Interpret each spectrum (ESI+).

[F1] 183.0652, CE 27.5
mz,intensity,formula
67.055,207,C5H7+ (C4H4O4 lost)
79.055,737,C6H7+ (C3H4O4 lost)
81.034,96,C5H5O+ (C4H6O3 lost)
95.050,499,C6H7O+ (C3H4O3 lost)
98.985,459,
105.034,153,C7H5O+ (C2H6O3 lost)
105.070,79,C8H9+ (CH2O4 lost)
119.019,64,
123.044,999,C7H7O2+ (C2H4O2 lost)
127.015,81,
133.028,265,C8H5O2+ (CH6O2 lost)
133.065,58,
137.060,258,C8H9O2+ (CH2O2 lost)
151.039,279,C8H7O3+ (CH4O lost)
Assignment: Ion C9H11O4+, likely [M+H]+ of C9H10O4; structure open. Estimated probability 0.89.

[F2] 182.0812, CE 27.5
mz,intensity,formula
67.055,32,
81.070,33,C6H9+ (C3H3NO3 lost)
91.055,41,
93.070,39,C7H9+ (C2H3NO3 lost)
95.049,29,C6H7O+ (C3H5NO2 lost)
95.086,42,
108.081,23,C7H10N+ (C2H2O3 lost)
109.101,28,
122.060,40,C7H8NO+ (C2H4O2 lost)
136.076,999,C8H10NO+ (CH2O2 lost)
140.070,29,C7H10NO2+ (C2H2O lost)
164.070,467,C9H10NO2+ (H2O lost)
Assignment: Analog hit: 3,4-dihydroxyphenylglycol | OCC(O)c1ccc(O)c(O)c1 | [M+H-H2O]+ | delta +29.0265 | +CH3N. That gives C9H12NO3+. Treat the relationship as a lead only.

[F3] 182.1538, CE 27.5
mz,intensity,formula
58.030,321,C2H4NO+ (C9H16 lost)
67.055,193,C5H7+ (C6H13NO lost)
69.071,612,C5H9+ (C6H11NO lost)
81.070,174,C6H9+ (C5H11NO lost)
105.070,121,C8H9+ (C3H11NO lost)
107.086,158,C8H11+ (C3H9NO lost)
109.101,496,C8H13+ (C3H7NO lost)
114.092,123,C6H12NO+ (C5H8 lost)
126.091,126,C7H12NO+ (C4H8 lost)
133.101,294,C10H13+ (CH7NO lost)
135.117,160,C10H15+ (CH5NO lost)
138.128,187,C9H16N+ (C2H4O lost)
153.127,131,C10H17O+ (CH3N lost)
182.154,999,C11H20NO+ (precursor)
Assignment: Ion C11H20NO+, likely [M+H]+ of C11H19NO; structure open. Estimated probability 0.84.

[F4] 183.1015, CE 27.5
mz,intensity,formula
55.019,175,C3H3O+ (C7H12O2 lost)
55.055,61,C4H7+ (C6H8O3 lost)
67.055,543,C5H7+ (C5H8O3 lost)
71.050,108,C4H7O+ (C6H8O2 lost)
79.055,122,C6H7+ (C4H8O3 lost)
81.070,501,C6H9+ (C4H6O3 lost)
95.050,70,C6H7O+ (C4H8O2 lost)
95.086,215,C7H11+ (C3H4O3 lost)
97.065,86,C6H9O+ (C4H6O2 lost)
109.101,999,C8H13+ (C2H2O3 lost)
125.060,321,C7H9O2+ (C3H6O lost)
137.096,285,C9H13O+ (CH2O2 lost)
165.091,102,C10H13O2+ (H2O lost)
183.102,103,C10H15O3+ (precursor)
Assignment: Ion C10H15O3+, likely [M+H]+ of C10H14O3; structure open. Estimated probability 0.76.

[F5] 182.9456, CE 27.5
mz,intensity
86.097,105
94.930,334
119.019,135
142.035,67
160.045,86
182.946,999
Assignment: Not annotated.

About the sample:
Organism listed for the study: Clematis chinensis
Mass spectrometer: Q Exactive
Dataset: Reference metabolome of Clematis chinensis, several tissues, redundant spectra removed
